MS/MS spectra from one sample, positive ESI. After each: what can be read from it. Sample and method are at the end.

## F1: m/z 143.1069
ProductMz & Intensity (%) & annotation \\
83.0231 & 13 &  \\
98.0608 & 46 &  \\
99.0796 & 19 & C6H11O+ loss of C2H4O \\
107.0856 & 5 & C8H11+ loss of 2 H2O \\
115.0728 & 18 &  \\
125.0627 & 18 &  \\
125.0951 & 96 & C8H13O+ loss of H2O \\
143.1060 & 100 & C8H15O2+ precursor \\
Result: C8H15O2+; most likely C8H14O2 as [M+H]+. No structure assigned. Retention 1.1 min.
Candidates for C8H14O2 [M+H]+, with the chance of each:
- gamma-Octanolactone, CCCCC1CCC(=O)O1 (0.26)
- 3a-methyl-2,3,5,6,7,7a-hexahydrofuro[3,2-b]pyran, CC12CCOC1CCCO2 (0.05)
- 5,7-dimethyl-6,8-dioxabicyclo[3.2.1]octane, CC1OC2(C)CCCC1O2 (0.04)
- not listed (0.65)

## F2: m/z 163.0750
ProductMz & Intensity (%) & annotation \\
105.0338 & 40 & C7H5O+ loss of C3H6O \\
119.0505 & 3 &  \\
145.0704 & 3 &  \\
163.0739 & 100 & C10H11O2+ precursor \\
Result: Ion formula C10H11O2+; adduct and structure open. Possibly formed in the source. Retention 4.1 min.

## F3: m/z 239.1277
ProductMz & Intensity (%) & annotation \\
105.0337 & 22 & C7H5O+ loss of C6H14O3 \\
107.0856 & 3 &  \\
117.0919 & 18 & C6H13O2+ loss of C7H6O2 \\
118.0916 & 2 &  \\
123.0424 & 2 &  \\
137.1312 & 2 &  \\
163.0753 & 100 & C10H11O2+ loss of C3H8O2 \\
164.0785 & 16 &  \\
239.1287 & 6 & C13H19O4+ precursor \\
Result: C13H19O4+; most likely C13H18O4 as [M+H]+. No structure assigned. Retention 4.1 min.
Candidates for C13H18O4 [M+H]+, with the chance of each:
- 1-(2-hydroxypropoxy)propan-2-yl benzoate, CC(O)COCC(C)OC(=O)c1ccccc1 (0.30)
- 3-(3-hydroxypropoxy)propyl benzoate, O=C(OCCCOCCCO)c1ccccc1 (0.12)
- 2-(2-hydroxypropoxy)propyl benzoate, CC(O)COC(C)COC(=O)c1ccccc1 (0.06)
- 1-(1-hydroxypropan-2-yloxy)propan-2-yl benzoate, CC(CO)OCC(C)OC(=O)c1ccccc1 (0.06)
- 2-(1-hydroxypropan-2-yloxy)propyl benzoate, CC(CO)OC(C)COC(=O)c1ccccc1 (0.03)
- not listed (0.43)

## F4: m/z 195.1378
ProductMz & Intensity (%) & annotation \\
93.0709 & 23 & C7H9+ loss of C5H10O2 \\
95.0858 & 18 & C7H11+ loss of C5H8O2 \\
97.0643 & 12 & C6H9O+ loss of C6H10O \\
105.0331 & 10 & C7H5O+ loss of C5H14O \\
133.0972 & 7 &  \\
135.1157 & 21 & C10H15+ loss of C2H4O2 \\
139.0062 & 8 &  \\
149.1331 & 32 & C11H17+ loss of CH2O2 \\
151.1147 & 11 &  \\
159.1120 & 16 &  \\
167.1418 & 9 & C11H19O+ loss of CO \\
177.1286 & 19 &  \\
179.1070 & 8 & C11H15O2+ loss of CH4 \\
195.1392 & 100 & C12H19O2+ precursor \\
Result: Ion formula C12H19O2+; adduct and structure open. Retention 4.2 min.

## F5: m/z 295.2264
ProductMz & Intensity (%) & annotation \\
95.0817 & 9 &  \\
99.0779 & 24 &  \\
125.0955 & 14 & C8H13O+ loss of C10H18O2 \\
135.1193 & 20 &  \\
151.1109 & 12 & C10H15O+ loss of C8H16O2 \\
164.1237 & 12 &  \\
173.1310 & 13 &  \\
189.1098 & 28 &  \\
201.1683 & 12 &  \\
241.1960 & 11 & C18H25+ loss of 3 H2O \\
276.2014 & 11 &  \\
277.2137 & 100 & C18H29O2+ loss of H2O \\
278.2186 & 13 &  \\
295.2258 & 77 & C18H31O3+ precursor \\
Result: Ion formula C18H31O3+; adduct and structure open. Retention 4.2 min.

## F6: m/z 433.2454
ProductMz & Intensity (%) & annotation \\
189.1149 & 9 &  \\
227.1278 & 69 & C12H19O4+ \\
228.1324 & 7 &  \\
245.1377 & 48 & C12H21O5+ loss of C9H16O4 \\
246.1440 & 7 &  \\
256.1646 & 6 &  \\
317.1559 & 5 &  \\
335.2191 & 4 & C20H31O4+ loss of CH6O5 \\
373.2311 & 4 &  \\
375.2161 & 4 &  \\
397.2215 & 19 & C21H33O7+ loss of 2 H2O \\
415.2320 & 100 & C21H35O8+ loss of H2O \\
416.2377 & 14 &  \\
431.2419 & 9 &  \\
Result: Best ion formula, uncertain: C21H37O9+. Retention 4.4 min.

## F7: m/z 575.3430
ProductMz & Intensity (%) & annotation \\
171.1035 & 22 &  \\
189.1134 & 32 &  \\
227.1276 & 97 & C12H19O4+ \\
245.1408 & 16 &  \\
335.2157 & 12 &  \\
369.2280 & 72 & C20H33O6+ \\
370.2325 & 23 &  \\
387.2365 & 100 & C20H35O7+ loss of C9H16O4 \\
388.2367 & 18 &  \\
389.2469 & 15 &  \\
415.2302 & 59 & C21H35O8+ loss of C8H16O3 \\
539.3182 & 30 & C29H47O9+ loss of 2 H2O \\
540.3287 & 13 &  \\
557.3361 & 60 &  \\
Result: C29H51O11+; most likely C29H50O11 as [M+H]+. No structure assigned. Retention 5.2 min.

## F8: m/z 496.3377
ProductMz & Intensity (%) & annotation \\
86.0992 & 2 &  \\
104.1089 & 18 &  \\
105.1141 & 2 &  \\
153.0495 & 3 &  \\
182.0538 & 2 &  \\
184.0734 & 48 & C5H15NO4P+ \\
185.0733 & 3 &  \\
199.1588 & 2 &  \\
265.1990 & 2 &  \\
313.2807 & 2 &  \\
314.2610 & 2 &  \\
478.3287 & 2 & C24H49NO6P+ loss of H2O \\
479.3358 & 3 &  \\
496.3405 & 100 & C24H51NO7P+ precursor \\
Result: Ion formula C24H51NO7P+; adduct and structure open. Retention 5.9 min.

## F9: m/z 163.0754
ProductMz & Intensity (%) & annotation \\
104.9607 & 1 &  \\
105.0336 & 27 & C7H5O+ loss of C3H6O \\
145.0617 & 1 &  \\
153.9562 & 1 &  \\
163.0742 & 100 & C10H11O2+ precursor \\
Result: Ion formula C10H11O2+; adduct and structure open. Possibly formed in the source. Retention 6.1 min.

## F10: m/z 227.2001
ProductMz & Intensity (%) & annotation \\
95.0853 & 21 & C7H11+ loss of C7H16O2 \\
99.0766 & 17 &  \\
99.9697 & 17 &  \\
123.0821 & 19 &  \\
125.1004 & 16 &  \\
129.0884 & 20 &  \\
171.1365 & 26 & C10H19O2+ loss of C4H8 \\
185.1551 & 20 &  \\
191.1796 & 65 & C14H23+ loss of 2 H2O \\
192.1821 & 23 &  \\
209.1602 & 16 &  \\
209.1902 & 100 & C14H25O+ loss of H2O \\
210.1922 & 38 &  \\
227.2006 & 43 & C14H27O2+ precursor \\
Result: C14H27O2+; most likely C14H26O2 as [M+H]+. No structure assigned. Retention 6.6 min.
Candidates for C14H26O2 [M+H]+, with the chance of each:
- gamma-Tetradecalactone, CCCCCCCCCCC1CCC(=O)O1 (0.18)
- delta-Tetradecalactone, CCCCCCCCCC1CCCC(=O)O1 (0.14)
- 10-pentyloxecan-2-one, CCCCCC1CCCCCCCC(=O)O1 (0.03)
- not listed (0.65)

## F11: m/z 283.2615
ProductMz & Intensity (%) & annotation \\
121.0989 & 12 &  \\
125.0960 & 12 & C8H13O+ loss of C10H22O \\
137.1297 & 15 &  \\
163.1521 & 15 &  \\
167.1439 & 16 & C11H19O+ loss of C7H16O \\
171.1390 & 11 & C10H19O2+ loss of C8H16 \\
181.1979 & 13 &  \\
185.1514 & 13 &  \\
195.1725 & 18 & C13H23O+ loss of C5H12O \\
199.1725 & 16 &  \\
209.1902 & 12 & C14H25O+ loss of C4H10O \\
247.2408 & 45 & C18H31+ loss of 2 H2O \\
265.2515 & 100 & C18H33O+ loss of H2O \\
283.2613 & 49 & C18H35O2+ precursor \\
Result: Ion formula C18H35O2+; adduct and structure open. Retention 7.8 min.

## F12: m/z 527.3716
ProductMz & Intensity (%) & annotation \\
109.1011 & 13 & C8H13+ \\
151.1121 & 23 & C10H15O+ \\
175.1456 & 22 &  \\
187.1470 & 37 & C14H19+ \\
189.1671 & 16 &  \\
201.1641 & 57 & C15H21+ \\
269.2244 & 31 & C20H29+ \\
329.2532 & 18 &  \\
357.2417 & 22 & C23H33O3+ loss of C10H18O2 \\
407.3363 & 32 &  \\
449.3401 & 74 & C31H45O2+ loss of C2H6O3 \\
450.3385 & 14 &  \\
467.3528 & 100 & C31H47O3+ loss of C2H4O2 \\
468.3539 & 51 &  \\
Result: Ion formula C33H51O5+; adduct and structure open. Retention 8.0 min.
Candidates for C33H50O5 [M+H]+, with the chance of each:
- COC(=O)C12CCC3(C)C(=CCC4C5(C)CCC(=O)C(C)(C)C5CCC43C)C1CC(C)(C)C(OC(C)=O)C2 (0.06)
- COC(=O)C12CCC(C)=C(C=CC34OC3(C)CCC3C(C)(C)C(OC(C)=O)CCC34C)C1CC(C)(C)CC2 (0.05)
- not listed (0.89)

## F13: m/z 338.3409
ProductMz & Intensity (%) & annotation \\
95.0839 & 2 &  \\
97.1004 & 1 & C7H13+ \\
114.0918 & 2 & C6H12NO+ \\
123.1164 & 2 & C9H15+ \\
125.0973 & 1 &  \\
128.1071 & 1 & C7H14NO+ \\
135.1207 & 2 &  \\
149.1328 & 2 & C11H17+ loss of C11H27NO \\
240.2297 & 2 &  \\
268.2626 & 2 & C17H34NO+ loss of C5H10 \\
303.3048 & 5 & C22H39+ loss of H2O + NH3 \\
321.3148 & 12 & C22H41O+ loss of NH3 \\
322.3204 & 3 &  \\
338.3415 & 100 & C22H44NO+ precursor \\
Result: C22H44NO+; most likely C22H43NO as [M+H]+. No structure assigned. Class: Fatty Acyls. Retention 8.4 min.

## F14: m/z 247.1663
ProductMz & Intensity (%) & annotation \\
124.0864 & 100 & C6H10N3+ loss of C6H9N3 \\
125.0905 & 4 &  \\
148.0832 & 3 &  \\
165.1136 & 5 & C8H13N4+ loss of C4H6N2 \\
189.1137 & 3 &  \\
206.1398 & 5 & C10H16N5+ loss of C2H3N \\
247.1665 & 63 & C12H19N6+ precursor \\
Result: Ion formula C12H19N6+; adduct and structure open. Retention 9.9 min.

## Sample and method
Mass spectrometer: maXis
Run type: blank
Study: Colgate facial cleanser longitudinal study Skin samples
Tags: Facial cleanser, skin, temporal
Repository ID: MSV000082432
